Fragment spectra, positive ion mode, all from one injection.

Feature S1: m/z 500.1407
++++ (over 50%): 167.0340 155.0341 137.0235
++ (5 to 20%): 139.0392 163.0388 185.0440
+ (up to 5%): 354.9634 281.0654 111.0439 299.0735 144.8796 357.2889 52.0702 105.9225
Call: C21H26NO13+; most likely C21H22O13 as [M+NH4]+. No structure assigned. tR 226 s.
Chance of each structure for C21H22O13 [M+NH4]+: O=C(O)Cc1c(O)cc(OC2OC(CO)C(O)C(O)C2O)cc1OC(=O)c1ccc(O)c(O)c1 15%; O=C(O)Cc1c(O)cc(O)cc1OC1OC(COC(=O)c2ccc(O)c(O)c2)C(O)C(O)C1O (in silico) 4%; none of these 81%
Fragment ions: 185.0440 = C8H9O5+; 167.0340 = C8H7O4+; 163.0388 = C9H7O3+; 155.0341 = C7H7O4+; 139.0392 = C7H7O3+; 137.0235 = C7H5O3+

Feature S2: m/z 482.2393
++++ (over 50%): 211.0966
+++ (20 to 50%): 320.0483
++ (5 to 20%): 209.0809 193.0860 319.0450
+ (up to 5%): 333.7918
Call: C24H36NO9+; most likely C24H32O9 as [M+NH4]+. No structure assigned. tR 227 s.
Fragment ions: 211.0966 = C11H15O4+; 209.0809 = C11H13O4+; 193.0860 = C11H13O3+

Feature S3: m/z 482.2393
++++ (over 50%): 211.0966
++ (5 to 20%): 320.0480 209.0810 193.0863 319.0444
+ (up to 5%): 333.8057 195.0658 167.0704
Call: C24H36NO9+; most likely C24H32O9 as [M+NH4]+. No structure assigned. tR 228 s.
Fragment ions: 211.0966 = C11H15O4+; 209.0810 = C11H13O4+; 193.0863 = C11H13O3+

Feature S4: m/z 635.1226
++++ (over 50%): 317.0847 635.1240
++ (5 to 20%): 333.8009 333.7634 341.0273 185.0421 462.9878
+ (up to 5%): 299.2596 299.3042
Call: C26H28NaO17+; most likely C26H28O17 as [M+Na]+. No structure assigned. Class: Flavonoids. tR 228 s.
Chance of each structure for C26H28O17 [M+Na]+: O=c1c(OC2OCC(O)C(O)C2OC2OC(CO)C(O)C(O)C2O)c(-c2cc(O)c(O)c(O)c2)oc2cc(O)cc(O)c12 13%; O=c1c(OC2OC(CO)C(O)C(O)C2OC2OC(CO)C(O)C2O)c(-c2cc(O)c(O)c(O)c2)oc2cc(O)cc(O)c12 6%; O=c1c(OC2OC(CO)C(O)C(O)C2OC2OCC(O)C(O)C2O)c(-c2cc(O)c(O)c(O)c2)oc2cc(O)cc(O)c12 6%; O=c1c(OC2OC(COC3OCC(O)C(O)C3O)C(O)C(O)C2O)c(-c2cc(O)c(O)c(O)c2)oc2cc(O)cc(O)c12 5%; none of these 70%
Fragment ions: 635.1240 = precursor; 341.0273 = C15H10NaO8+; 317.0847 = C11H18NaO9+; 185.0421 = C6H10NaO5+

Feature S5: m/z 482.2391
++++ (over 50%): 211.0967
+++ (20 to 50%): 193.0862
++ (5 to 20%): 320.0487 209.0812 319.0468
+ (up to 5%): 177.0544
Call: C24H36NO9+; most likely C24H32O9 as [M+NH4]+. No structure assigned. tR 229 s.
Fragment ions: 211.0967 = C11H15O4+; 209.0812 = C11H13O4+; 193.0862 = C11H13O3+

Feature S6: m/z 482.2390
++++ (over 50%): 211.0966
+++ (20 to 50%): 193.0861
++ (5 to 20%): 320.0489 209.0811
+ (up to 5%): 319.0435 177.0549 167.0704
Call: C24H36NO9+; most likely C24H32O9 as [M+NH4]+. No structure assigned. tR 230 s.
Fragment ions: 211.0966 = C11H15O4+; 209.0811 = C11H13O4+; 193.0861 = C11H13O3+

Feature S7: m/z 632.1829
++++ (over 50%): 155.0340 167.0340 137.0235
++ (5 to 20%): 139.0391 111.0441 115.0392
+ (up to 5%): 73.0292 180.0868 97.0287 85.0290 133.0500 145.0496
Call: C26H34NO17+; most likely C26H30O17 as [M+NH4]+. No structure assigned. tR 231 s.
Fragment ions: 167.0340 = C8H7O4+; 155.0340 = C7H7O4+; 139.0391 = C7H7O3+; 137.0235 = C7H5O3+; 115.0392 = C5H7O3+; 111.0441 = C6H7O2+; 73.0292 = C3H5O2+

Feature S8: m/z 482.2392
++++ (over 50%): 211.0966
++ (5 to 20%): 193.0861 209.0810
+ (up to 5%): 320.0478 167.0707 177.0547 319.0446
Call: C24H36NO9+; most likely C24H32O9 as [M+NH4]+. No structure assigned. tR 234 s.
Fragment ions: 211.0966 = C11H15O4+; 209.0810 = C11H13O4+; 193.0861 = C11H13O3+

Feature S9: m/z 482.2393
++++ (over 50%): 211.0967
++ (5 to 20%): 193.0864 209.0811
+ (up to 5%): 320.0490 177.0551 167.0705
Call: C24H36NO9+; most likely C24H32O9 as [M+NH4]+. No structure assigned. tR 235 s.
Fragment ions: 211.0967 = C11H15O4+; 209.0811 = C11H13O4+; 193.0864 = C11H13O3+

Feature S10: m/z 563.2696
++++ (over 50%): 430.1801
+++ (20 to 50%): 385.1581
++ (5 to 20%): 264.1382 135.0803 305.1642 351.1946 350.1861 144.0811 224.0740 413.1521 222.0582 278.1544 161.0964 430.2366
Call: C31H39N4O4S+; most likely C31H38N4O4S as [M+H]+. No structure assigned. Class: Carboxylic acids and derivatives. tR 237 s.
Chance of each structure for C31H38N4O4S [M+H]+: Cc1cc(O)cc(C)c1CC(N)C(=O)NC1CCN(S(C)(=O)=O)c2ccc(CN3CCc4ccccc4C3)cc21 11%; none of these 89%
Fragment ions: 430.1801 = C22H28N3O4S+; 350.1861 = C21H24N3O2+; 224.0740 = C11H14NO2S+; 222.0582 = C11H12NO2S+; 161.0964 = C11H13O+; 144.0811 = C10H10N+; 135.0803 = C9H11O+

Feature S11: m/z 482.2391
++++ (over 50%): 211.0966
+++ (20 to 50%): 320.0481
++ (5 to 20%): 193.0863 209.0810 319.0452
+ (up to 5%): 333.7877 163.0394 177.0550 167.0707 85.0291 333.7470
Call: C24H36NO9+; most likely C24H32O9 as [M+NH4]+. No structure assigned. tR 237 s.
Fragment ions: 211.0966 = C11H15O4+; 209.0810 = C11H13O4+; 193.0863 = C11H13O3+

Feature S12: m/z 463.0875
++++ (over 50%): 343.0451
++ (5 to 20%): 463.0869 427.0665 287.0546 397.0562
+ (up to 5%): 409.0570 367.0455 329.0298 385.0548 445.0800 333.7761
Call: C21H19O12+; most likely C21H18O12 as [M+H]+. No structure assigned. tR 238 s.
Fragment ions: 463.0869 = precursor; 427.0665 = C21H15O10+ (loss of 2 H2O); 397.0562 = C20H13O9+ (loss of CH6O3); 343.0451 = C17H11O8+; 287.0546 = C15H11O6+

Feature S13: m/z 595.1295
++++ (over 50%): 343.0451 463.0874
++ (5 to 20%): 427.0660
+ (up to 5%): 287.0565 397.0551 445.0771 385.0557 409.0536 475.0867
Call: Best ion formula, uncertain: C26H27O16+. tR 240 s.
Fragment ions: 463.0874 = C21H19O12+; 427.0660 = C21H15O10+; 343.0451 = C17H11O8+; 287.0565 = C15H11O6+

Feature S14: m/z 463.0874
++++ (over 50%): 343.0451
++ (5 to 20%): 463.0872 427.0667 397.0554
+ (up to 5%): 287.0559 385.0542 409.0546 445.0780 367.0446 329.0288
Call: The ion is C21H19O12+. tR 240 s.
Fragment ions: 463.0872 = precursor; 427.0667 = C21H15O10+ (loss of 2 H2O); 397.0554 = C20H13O9+ (loss of CH6O3); 343.0451 = C17H11O8+; 287.0559 = C15H11O6+

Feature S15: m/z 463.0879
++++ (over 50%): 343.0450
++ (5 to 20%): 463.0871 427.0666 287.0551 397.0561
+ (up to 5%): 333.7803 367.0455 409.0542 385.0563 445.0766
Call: C21H19O12+; most likely C21H18O12 as [M+H]+. No structure assigned. tR 245 s.
Fragment ions: 463.0871 = precursor; 427.0666 = C21H15O10+ (loss of 2 H2O); 397.0561 = C20H13O9+ (loss of CH6O3); 343.0450 = C17H11O8+; 287.0551 = C15H11O6+

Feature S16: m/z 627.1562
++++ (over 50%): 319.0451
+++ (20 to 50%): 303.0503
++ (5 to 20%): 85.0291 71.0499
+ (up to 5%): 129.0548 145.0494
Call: The ion is C27H31O17+. Class: Flavonoids. tR 245 s.
Fragment ions: 319.0451 = C15H11O8+; 303.0503 = C15H11O7+; 85.0291 = C4H5O2+; 71.0499 = C4H7O+

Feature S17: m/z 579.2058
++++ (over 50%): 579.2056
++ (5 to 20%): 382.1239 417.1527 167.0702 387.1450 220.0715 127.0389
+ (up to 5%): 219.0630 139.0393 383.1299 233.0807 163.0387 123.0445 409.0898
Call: C26H36NaO13+; most likely C26H36O13 as [M+Na]+. No structure assigned. Class: Lignan glycosides. tR 247 s.
Fragment ions: 579.2056 = precursor; 417.1527 = C20H26NaO8+; 387.1450 = C21H23O7+; 382.1239 = C16H23NaO9+•; 233.0807 = C13H13O4+; 220.0715 = C10H13NaO4+•; 219.0630 = C10H12NaO4+; 167.0702 = C9H11O3+; 163.0387 = C9H7O3+; 139.0393 = C7H7O3+; 127.0389 = C6H7O3+; 123.0445 = C7H7O2+

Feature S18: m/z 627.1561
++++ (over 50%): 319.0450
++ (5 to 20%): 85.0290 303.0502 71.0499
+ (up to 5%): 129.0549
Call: The ion is C27H31O17+. Class: Flavonoids. tR 247 s.
Fragment ions: 319.0450 = C15H11O8+; 303.0502 = C15H11O7+; 129.0549 = C6H9O3+; 85.0290 = C4H5O2+; 71.0499 = C4H7O+

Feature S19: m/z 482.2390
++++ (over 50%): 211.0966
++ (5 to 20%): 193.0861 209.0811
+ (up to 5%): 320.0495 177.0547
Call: C24H36NO9+; most likely C24H32O9 as [M+NH4]+. No structure assigned. tR 248 s.
Fragment ions: 211.0966 = C11H15O4+; 209.0811 = C11H13O4+; 193.0861 = C11H13O3+

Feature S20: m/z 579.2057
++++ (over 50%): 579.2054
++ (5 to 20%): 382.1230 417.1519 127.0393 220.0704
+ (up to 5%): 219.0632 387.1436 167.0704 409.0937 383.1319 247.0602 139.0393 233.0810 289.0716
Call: C26H36NaO13+; most likely C26H36O13 as [M+Na]+. No structure assigned. Class: Lignan glycosides. tR 248 s.
Fragment ions: 579.2054 = precursor; 417.1519 = C20H26NaO8+; 409.0937 = C13H22NaO13+; 383.1319 = C16H24NaO9+; 382.1230 = C16H23NaO9+•; 289.0716 = C15H13O6+; 247.0602 = C13H11O5+; 233.0810 = C13H13O4+; 220.0704 = C10H13NaO4+•; 219.0632 = C10H12NaO4+; 167.0704 = C9H11O3+; 139.0393 = C7H7O3+; 127.0393 = C6H7O3+

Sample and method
Source: Hibiscus sabdariffa
Acquired on: Orbitrap Fusion
Study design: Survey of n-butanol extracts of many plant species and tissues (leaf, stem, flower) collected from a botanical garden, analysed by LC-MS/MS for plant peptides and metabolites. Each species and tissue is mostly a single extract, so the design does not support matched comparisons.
Material: stem
Setting: botanical garden, adult live plants
Project: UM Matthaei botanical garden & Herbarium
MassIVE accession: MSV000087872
